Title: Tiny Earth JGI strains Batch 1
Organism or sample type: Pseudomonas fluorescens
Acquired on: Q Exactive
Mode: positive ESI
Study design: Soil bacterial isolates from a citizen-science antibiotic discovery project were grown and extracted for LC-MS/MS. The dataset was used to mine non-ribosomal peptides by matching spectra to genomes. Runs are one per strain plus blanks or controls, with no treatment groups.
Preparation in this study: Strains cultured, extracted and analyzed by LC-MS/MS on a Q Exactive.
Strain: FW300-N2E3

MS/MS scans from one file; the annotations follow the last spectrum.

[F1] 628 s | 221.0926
221.0927 / 100 = C11H13N2O3+ (precursor), 204.0660 / 2, 178.0505 / 8 = C9H8NO3+ loss of C2H5N, 177.0665 / 3, 176.0712 / 47 = C10H10NO2+ loss of CH3NO,
148.0761 / 4, 121.0290 / 100 = C7H5O2+ loss of C4H8N2O, 101.0716 / 23 = C4H9N2O+ loss of C7H4O2, 91.0581 / 3, 73.0477 / 2,
58.0660 / 6 = C3H8N+ loss of C8H5NO3, 56.0504 / 5 = C3H6N+ loss of C8H7NO3
[F2] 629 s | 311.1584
311.1585 / 100 = C13H24N2NaO5+ (precursor), 294.1317 / 19 = C13H21NNaO5+ loss of NH3, 293.1483 / 2 = C13H22N2NaO4+ loss of H2O, 266.1361 / 2, 185.0538 / 13 = C5H10N2NaO4+ loss of C8H14O,
168.0272 / 12 = C5H7NNaO4+ loss of C8H17NO, 167.0432 / 15 = C5H8N2NaO3+ loss of C8H16O2, 140.0321 / 1, 136.0760 / 1, 96.0063 / 2 = C2H3NNaO2+,
70.0660 / 2 = C4H8N+
[F3] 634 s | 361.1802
343.1695 / 17 = C16H27N2O4S+ loss of H2O, 264.1430 / 5 = C15H22NOS+ loss of CH7NO4, 261.1273 / 28 = C11H21N2O3S+ loss of C5H8O2, 243.1169 / 2, 231.1167 / 29 = C10H19N2O2S+ loss of C6H10O3,
154.0867 / 60 = C8H12NO2+, 149.0748 / 23 = C5H13N2OS+, 132.0482 / 8 = C5H10NOS+, 131.0645 / 3, 114.0378 / 3,
102.0379 / 3, 83.0499 / 100 = C5H7O+, 70.0660 / 23 = C4H8N+, 55.0551 / 3
[F4] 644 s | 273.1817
273.1812 / 3 = C13H25N2O4+ (precursor), 256.1552 / 2 = C13H22NO4+ loss of NH3, 147.0769 / 29 = C5H11N2O3+ (piece *NC(CCC(N)=O)C(=O)O), 144.1388 / 12 = C8H18NO+ (piece *NC(=O)CCCCCCC), 130.0504 / 100 = C5H8NO3+ (piece *C(CCC(N)=O)C(=O)O),
129.0664 / 33 = C5H9N2O2+ loss of C8H16O2, 127.1122 / 8 = C8H15O+ (piece *C(=O)CCCCCCC), 102.0556 / 3 = C4H8NO2+ loss of C9H17NO2, 101.0717 / 8 = C4H9N2O+ loss of C9H16O3, 84.0452 / 27 = C4H6NO+ loss of C9H19NO3,
83.0612 / 15 = C4H7N2+ loss of C9H18O4, 57.0708 / 17 = C4H9+ (piece *CCCC)
[F5] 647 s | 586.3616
586.3615 / 8 = C31H48N5O6+ (precursor), 376.2239 / 5 = C20H30N3O4+, 324.2282 / 9, 263.1398 / 72 = C14H19N2O3+, 230.1139 / 3,
229.1551 / 4 = C11H21N2O3+, 217.1341 / 2, 211.1447 / 33 = C11H19N2O2+, 183.1498 / 31 = C10H19N2O+, 136.0762 / 4,
126.0556 / 4 = C6H8NO2+, 86.0972 / 27 = C5H12N+, 72.0816 / 3, 70.0660 / 100 = C4H8N+
[F6] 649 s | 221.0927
221.0927 / 95 = C11H13N2O3+ (precursor), 178.0504 / 8 = C9H8NO3+ loss of C2H5N, 177.0665 / 4 = C9H9N2O2+ loss of C2H4O, 176.0712 / 47 = C10H10NO2+ loss of CH3NO, 148.0760 / 4 = C9H10NO+ loss of C2H3NO2,
121.0290 / 100 = C7H5O2+ loss of C4H8N2O, 101.0716 / 23 = C4H9N2O+ loss of C7H4O2, 84.0451 / 2, 58.0660 / 6 = C3H8N+ loss of C8H5NO3, 56.0504 / 6 = C3H6N+ loss of C8H7NO3
[F7] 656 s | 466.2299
463.2129 / 2, 409.6741 / 13, 409.1810 / 3, 408.6803 / 2, 363.1643 / 3,
345.1552 / 3, 332.1554 / 2, 277.1283 / 10 = C12H21O7+ loss of C8H15NO4, 259.1182 / 26 = C12H19O6+, 241.1082 / 7 = C12H17O5+,
229.1557 / 3, 199.8293 / 2, 191.0918 / 11 = C8H15O5+, 173.0814 / 20 = C8H13O4+, 167.8571 / 2,
155.0706 / 48 = C8H11O3+, 120.0810 / 7, 116.0714 / 3, 110.0720 / 2, 105.0552 / 11 = C4H9O3+,
87.0448 / 22 = C4H7O2+, 86.0972 / 12, 84.0449 / 3, 74.0609 / 5, 72.0817 / 3,
70.0660 / 36, 69.0344 / 100 = C4H5O+
[F8] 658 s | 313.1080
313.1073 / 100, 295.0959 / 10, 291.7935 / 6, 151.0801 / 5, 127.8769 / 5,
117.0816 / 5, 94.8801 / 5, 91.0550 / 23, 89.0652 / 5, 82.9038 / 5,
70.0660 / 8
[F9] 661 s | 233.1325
233.1324 / 26 = C10H21N2O2S+ (precursor), 156.1023 / 100 = C8H14NO2+ loss of C2H7NS, 149.0747 / 62 = C5H13N2OS+ loss of C5H8O, 132.0482 / 18 = C5H10NOS+ loss of C5H11NO, 131.0643 / 10 = C5H11N2S+ loss of C5H10O2,
120.0484 / 3, 114.0920 / 10 = C6H12NO+ loss of C4H9NOS, 114.0377 / 6 = C5H8NS+ loss of C5H13NO2, 102.0378 / 14 = C4H8NS+ loss of C6H13NO2, 85.0655 / 34 = C5H9O+ loss of C5H12N2OS,
78.0380 / 10 = C2H8NS+ loss of C8H13NO2, 72.0452 / 12 = C3H6NO+ loss of C7H15NOS, 57.0708 / 30 = C4H9+ loss of C6H12N2O2S
[F10] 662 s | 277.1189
277.1189 / 100 = C14H17N2O4+ (precursor), 235.1696 / 2, 233.0926 / 4 = C12H13N2O3+ loss of C2H4O, 204.0659 / 4 = C11H10NO3+ loss of C3H7NO, 178.0504 / 10 = C9H8NO3+ loss of C5H9NO,
176.0712 / 21 = C10H10NO2+ loss of C4H7NO2, 157.0976 / 24 = C7H13N2O2+ loss of C7H4O2, 148.0759 / 2, 140.0710 / 1, 129.1027 / 2,
121.0289 / 50 = C7H5O2+ loss of C7H12N2O2, 100.0763 / 26 = C5H10NO+ loss of C9H7NO3, 84.0451 / 7 = C4H6NO+ loss of C10H11NO3, 82.0658 / 2 = C5H8N+ loss of C9H9NO4, 74.0609 / 3 = C3H8NO+,
58.0660 / 8 = C3H8N+, 56.0504 / 5 = C3H6N+
[F11] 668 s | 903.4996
903.4994 / 88 = C47H67N8O10+ (precursor), 862.2071 / 7, 643.3783 / 6, 496.3142 / 100, 460.5011 / 6,
390.1820 / 6 = C23H24N3O3+, 365.2197 / 38 = C18H29N4O4+, 342.2390 / 31 = C15H30N6O3+•, 337.2241 / 52, 268.1667 / 7 = C13H22N3O3+,
261.1241 / 9 = C14H17N2O3+, 252.1352 / 24 = C12H18N3O3+, 245.1288 / 23 = C14H17N2O2+, 240.1708 / 12 = C12H22N3O2+, 233.1293 / 29 = C13H17N2O2+,
217.1342 / 13 = C13H17N2O+, 213.7582 / 6, 211.1451 / 27 = C11H19N2O2+, 183.1497 / 57 = C10H19N2O+, 155.0819 / 35 = C7H11N2O2+,
136.0762 / 24 = C8H10NO+, 130.0874 / 6 = C6H12NO2+, 120.0814 / 28 = C8H10N+, 86.0971 / 23 = C5H12N+, 72.9147 / 5,
70.0660 / 90 = C4H8N+, 68.0766 / 5
[F12] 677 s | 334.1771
334.1769 / 100 = C17H24N3O4+ (precursor), 292.1657 / 1, 275.1400 / 1, 214.1557 / 15 = C10H20N3O2+ loss of C7H4O2, 204.0662 / 6 = C11H10NO3+ loss of C6H14N2O,
201.0514 / 1, 197.1291 / 1, 194.0826 / 1, 178.0871 / 4 = C10H12NO2+ loss of C7H12N2O2, 176.0711 / 9 = C10H10NO2+ loss of C7H14N2O2,
157.1340 / 21 = C8H17N2O+ loss of C9H7NO3, 157.0975 / 2 = C7H13N2O2+ loss of C10H11NO2, 152.1084 / 1, 144.9532 / 1, 131.1184 / 46 = C6H15N2O+,
121.0290 / 22 = C7H5O2+, 115.0872 / 6 = C5H11N2O+, 114.0919 / 21 = C6H12NO+, 98.0609 / 1, 95.8711 / 1,
84.0450 / 2 = C4H6NO+, 72.0816 / 6 = C4H10N+, 70.0660 / 2 = C4H8N+, 58.0660 / 2 = C3H8N+, 56.0504 / 1
[F13] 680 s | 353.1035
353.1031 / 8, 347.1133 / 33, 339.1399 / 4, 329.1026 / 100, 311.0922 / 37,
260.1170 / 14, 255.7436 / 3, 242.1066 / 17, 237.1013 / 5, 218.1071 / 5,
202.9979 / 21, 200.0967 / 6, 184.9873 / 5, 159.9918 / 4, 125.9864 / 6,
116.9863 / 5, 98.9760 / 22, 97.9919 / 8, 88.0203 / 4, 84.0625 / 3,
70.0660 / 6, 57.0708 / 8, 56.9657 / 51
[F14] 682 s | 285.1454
285.1452 / 7 = C13H21N2O5+ (precursor), 267.1345 / 7 = C13H19N2O4+ loss of H2O, 239.0858 / 7, 225.0445 / 2, 223.0865 / 3,
172.0069 / 3, 171.0231 / 7, 159.0409 / 3, 142.0141 / 3, 141.0299 / 100 = C5H5N2O3+ loss of C8H16O2,
127.1123 / 71 = C8H15O+ loss of C5H6N2O4, 113.0352 / 15 = C4H5N2O2+ loss of C9H16O3, 109.1018 / 15 = C8H13+ loss of C5H8N2O5, 98.9760 / 2, 87.0561 / 17 = C3H7N2O+ loss of C10H14O4,
69.0707 / 2, 67.0551 / 7 = C5H7+, 57.0708 / 92 = C4H9+
[F15] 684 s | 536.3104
326.2083 / 69 = C16H28N3O4+, 244.1295 / 3, 229.1552 / 67 = C11H21N2O3+, 183.1136 / 3, 126.0553 / 3,
116.0714 / 3, 98.0607 / 6 = C5H8NO+, 86.0971 / 9 = C5H12N+, 72.0817 / 6 = C4H10N+, 70.0660 / 100 = C4H8N+
[F16] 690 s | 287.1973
287.1967 / 2 = C14H27N2O4+ (precursor), 255.1710 / 3, 161.0924 / 8 = C6H13N2O3+ loss of C8H14O, 161.0562 / 3, 144.1387 / 12 = C8H18NO+ loss of C6H9NO3,
144.0660 / 100 = C6H10NO3+ loss of C8H17NO, 143.0820 / 36 = C6H11N2O2+ loss of C8H16O2, 143.0456 / 3, 128.0348 / 4, 127.1122 / 8 = C8H15O+ loss of C6H12N2O3,
116.0711 / 4 = C5H10NO2+ loss of C9H17NO2, 109.1020 / 2 = C8H13+ loss of C6H14N2O4, 84.0452 / 19, 83.0612 / 13, 57.0708 / 16
[F17] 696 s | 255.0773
255.0771 / 100 = C14H11N2O3+ (precursor), 227.1187 / 2, 227.0821 / 100 = C13H11N2O2+ loss of CO, 209.0718 / 3, 181.0767 / 6 = C12H9N2+ loss of C2H2O3,
129.0300 / 17 = C4H5N2O3+ loss of C10H6, 127.1124 / 5, 109.1018 / 3, 57.0708 / 13
[F18] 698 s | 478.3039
363.2396 / 8 = C19H31N4O3+ loss of C5H9NO2, 335.2451 / 2, 250.1558 / 84 = C13H20N3O2+, 223.1449 / 8 = C12H19N2O2+, 222.1608 / 66 = C12H20N3O+,
195.1502 / 5 = C11H19N2O+, 125.1079 / 10 = C7H13N2+, 116.0712 / 21 = C5H10NO2+, 86.0973 / 5 = C5H12N+, 70.0660 / 100 = C4H8N+
[F19] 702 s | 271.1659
271.1659 / 13 = C13H23N2O4+ (precursor), 254.1385 / 5, 253.1551 / 3, 243.0774 / 2, 233.9955 / 3,
225.1601 / 3, 223.8119 / 3, 207.0607 / 2, 157.0976 / 3, 152.9015 / 2,
145.0612 / 56 = C5H9N2O3+ loss of C8H14O, 144.1387 / 9 = C8H18NO+ loss of C5H5NO3, 138.1705 / 2, 128.0348 / 100 = C5H6NO3+ loss of C8H17NO, 127.1124 / 42 = C8H15O+ loss of C5H8N2O3,
127.0507 / 32 = C5H7N2O2+ loss of C8H16O2, 117.0664 / 14 = C4H9N2O2+ loss of C9H14O2, 113.0350 / 19 = C4H5N2O2+ loss of C9H18O2, 109.1018 / 10 = C8H13+ loss of C5H10N2O4, 107.8436 / 2,
100.0399 / 11 = C4H6NO2+ loss of C9H17NO2, 99.0560 / 8 = C4H7N2O+ loss of C9H16O3, 91.0549 / 3, 88.0378 / 2, 73.9714 / 3,
72.9030 / 2, 57.0708 / 64 = C4H9+
[F20] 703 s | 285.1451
285.1452 / 4 = C13H21N2O5+ (precursor), 267.1346 / 5 = C13H19N2O4+ loss of H2O, 159.0403 / 5 = C5H7N2O4+ loss of C8H14O, 144.1385 / 4, 142.0502 / 5 = C6H8NO3+ loss of C7H13NO2,
142.0140 / 4 = C5H4NO4+ loss of C8H17NO, 141.0298 / 85 = C5H5N2O3+ loss of C8H16O2, 127.1122 / 58 = C8H15O+ loss of C5H6N2O4, 113.0352 / 9 = C4H5N2O2+ loss of C9H16O3, 109.1018 / 17 = C8H13+ loss of C5H8N2O5,
87.0560 / 17 = C3H7N2O+ loss of C10H14O4, 67.0552 / 7 = C5H7+, 57.0708 / 100 = C4H9+
[F21] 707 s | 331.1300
326.3925 / 2, 313.1194 / 29 = C17H17N2O4+ loss of H2O, 285.1241 / 12 = C16H17N2O3+ loss of CH2O2, 249.7170 / 2, 211.1196 / 12,
204.0663 / 2, 203.0823 / 9 = C11H11N2O2+ loss of C6H8O3, 193.0976 / 7 = C10H13N2O2+ loss of C7H6O3, 176.0712 / 36 = C10H10NO2+ loss of C7H9NO3, 165.1026 / 29 = C9H13N2O+ loss of C8H6O4,
160.0760 / 27 = C10H10NO+ loss of C7H9NO4, 148.0761 / 16 = C9H10NO+ loss of C8H9NO4, 145.0480 / 4, 144.0449 / 3, 138.0552 / 4,
136.0759 / 10 = C8H10NO+ loss of C9H9NO4, 128.0824 / 10, 121.0290 / 47 = C7H5O2+, 111.0446 / 100 = C6H7O2+, 95.0611 / 7 = C5H7N2+,
83.0500 / 28 = C5H7O+, 70.0660 / 7 = C4H8N+
[F22] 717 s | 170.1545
170.1544 / 97 = C10H20NO+ (precursor), 153.1278 / 70 = C10H17O+ loss of NH3, 135.1173 / 66 = C10H15+ loss of H2O + NH3, 128.1439 / 15 = C8H18N+ loss of C2H2O, 128.1075 / 4 = C7H14NO+ loss of C3H6,
114.0920 / 23 = C6H12NO+ loss of C4H8, 111.1174 / 37 = C8H15+ loss of C2H5NO, 111.0810 / 12 = C7H11O+ loss of C3H9N, 109.1017 / 13 = C8H13+ loss of C2H7NO, 107.0861 / 21 = C8H11+ loss of C2H9NO,
100.0763 / 26 = C5H10NO+ loss of C5H10, 97.0655 / 27 = C6H9O+ loss of C4H11N, 95.0863 / 22 = C7H11+ loss of C3H9NO, 93.0706 / 18 = C7H9+ loss of C3H11NO, 86.0608 / 14 = C4H8NO+ loss of C6H12,
83.0863 / 17 = C6H11+ loss of C4H9NO, 83.0499 / 5 = C5H7O+ loss of C5H13N, 81.0706 / 18 = C6H9+ loss of C4H11NO, 79.0550 / 4 = C6H7+ loss of C4H13NO, 72.0816 / 6 = C4H10N+ loss of C6H10O,
72.0452 / 4 = C3H6NO+ loss of C7H14, 71.0864 / 8 = C5H11+ loss of C5H9NO, 71.0501 / 5 = C4H7O+ loss of C6H13N, 69.0708 / 100 = C5H9+ loss of C5H11NO, 67.0551 / 5 = C5H7+ loss of C5H13NO,
57.0708 / 14 = C4H9+ loss of C6H11NO, 57.0344 / 7 = C3H5O+ loss of C7H15N, 55.0552 / 6 = C4H7+ loss of C6H13NO

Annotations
F1 (221.0926): Likely formula C11H12N2O3 ([M+H]+, ion C11H13N2O3+).
Candidates for C11H12N2O3 [M+H]+, with the chance of each: CC1OC(c2ccccc2O)=NC1C(N)=O 48% | CC1N=C(O)C1NC(=O)c1ccccc1O (in silico) 5% | something else 47%
F2 (311.1584): Likely formula C13H24N2O5 ([M+Na]+, ion C13H24N2NaO5+). Class: Carboxylic acids and derivatives.
F3 (361.1802): Likely formula C16H28N2O5S ([M+H]+, ion C16H29N2O5S+).
Candidates for C16H28N2O5S [M+H]+, with the chance of each: CC(C)=CC(=O)SCCNC(=O)CCNC(=O)C(O)C(C)(C)CO 30% | CCC=CC(=O)N(CCC(=O)NCCS)C(=O)C(O)C(C)(C)CO 4% | CCC=CC(=O)SCCNC(=O)CCNC(=O)C(O)C(C)(C)CO (in silico) 3% | something else 63%
F4 (273.1817): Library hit: C(CC(NC(=O)CCCCCCC)C(=O)O)C(N)=O; C13H24N2O4; [M+H]+.
F5 (586.3616): Likely formula C31H47N5O6 ([M+H]+, ion C31H48N5O6+). (p = 0.99).
Candidates for C31H47N5O6 [M+H]+, with the chance of each: CC(C)CC(N)C(=O)N1CCCC1C(=O)NC(CC(C)C)C(=O)N1CCCC1C(=O)NC(Cc1ccccc1)C(=O)O 27% | CCC(C)C(NC(=O)C1CCCN1C(=O)C(N)CC(C)C)C(=O)N1CCCC1C(=O)NC(Cc1ccccc1)C(=O)O (in silico) 6% | CCC(C)C(N)C(=O)N1CCCC1C(=O)NC(CC(C)C)C(=O)N1CCCC1C(=O)NC(Cc1ccccc1)C(=O)O (in silico) 3% | something else 64%
F6 (221.0927): Likely formula C11H12N2O3 ([M+H]+, ion C11H13N2O3+).
Candidates for C11H12N2O3 [M+H]+, with the chance of each: CC1OC(c2ccccc2O)=NC1C(N)=O 48% | CC1N=C(O)C1NC(=O)c1ccccc1O (in silico) 5% | something else 47%
F7 (466.2299): Composition C20H36NO11+; not identified further. Class: Carboxylic acids and derivatives. (p = 1.00)
F8 (313.1080): Unassigned.
F9 (233.1325): Likely formula C10H20N2O2S ([M+H]+, ion C10H21N2O2S+). Class: Carboxylic acids and derivatives. (p = 0.99).
Candidates for C10H20N2O2S [M+H]+, with the chance of each: CCC(C)C(=O)NCCC(=O)NCCS (in silico) 15% | something else 85%
F10 (277.1189): Composition C14H17N2O4+; not identified further. Class: Carboxylic acids and derivatives. (p = 0.96)
F11 (903.4996): Likely formula C47H66N8O10 ([M+H]+, ion C47H67N8O10+).
Candidates for C47H66N8O10 [M+H]+, with the chance of each: CCC(C)C(NC(=O)C1CCCN1C(=O)CNC(=O)C1CCCN1C(=O)C(Cc1ccccc1)NC(=O)C1CCCN1C(=O)C(N)Cc1ccc(O)cc1)C(=O)NC(CC(C)C)C(=O)O (in silico) 9% | CC(C)CC(NC(=O)C(CC(C)C)NC(=O)C1CCCN1C(=O)CNC(=O)C1CCCN1C(=O)C(Cc1ccccc1)NC(=O)C1CCCN1C(=O)C(N)Cc1ccc(O)cc1)C(=O)O (in silico) 4% | something else 87%
F12 (334.1771): Likely formula C17H23N3O4 ([M+H]+, ion C17H24N3O4+).
Candidates for C17H23N3O4 [M+H]+, with the chance of each: CC(=O)NCCCCNC(=O)C1N=C(c2ccccc2O)OC1C (in silico) 18% | something else 82%
F13 (353.1035): Unassigned.
F14 (285.1454): Composition C13H21N2O5+; not identified further. (p = 0.99)
F15 (536.3104): Likely formula C26H41N5O7 ([M+H]+, ion C26H42N5O7+). Class: Polypeptides.
Candidates for C26H41N5O7 [M+H]+, with the chance of each: CC(C)CC(NC(=O)C1CCCN1C(=O)C1CCCN1C(=O)C(NC(=O)C1CCC(=O)N1)C(C)C)C(=O)O (in silico) 8% | CCC(C)C(NC(=O)C1CCCN1C(=O)C1CCCN1C(=O)C(NC(=O)C1CCC(=O)N1)C(C)C)C(=O)O (in silico) 5% | something else 87%
F16 (287.1973): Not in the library, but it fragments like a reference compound (CCCCCCCC(=O)NC(CCCN)C(=O)O) offset by +27.9949 = +CO. (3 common, 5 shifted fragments) That gives C14H26N2O4 ([M+H]+). The link is tentative.
F17 (255.0773): Composition C14H11N2O3+; not identified further.
F18 (478.3039): Likely formula C24H39N5O5 ([M+H]+, ion C24H40N5O5+). (p = 0.90)
F19 (271.1659): Composition C13H23N2O4+; not identified further. (p = 0.94)
F20 (285.1451): Composition C13H21N2O5+; not identified further.
F21 (331.1300): Likely formula C17H18N2O5 ([M+H]+, ion C17H19N2O5+).
F22 (170.1545): Composition C10H20NO+; not identified further.
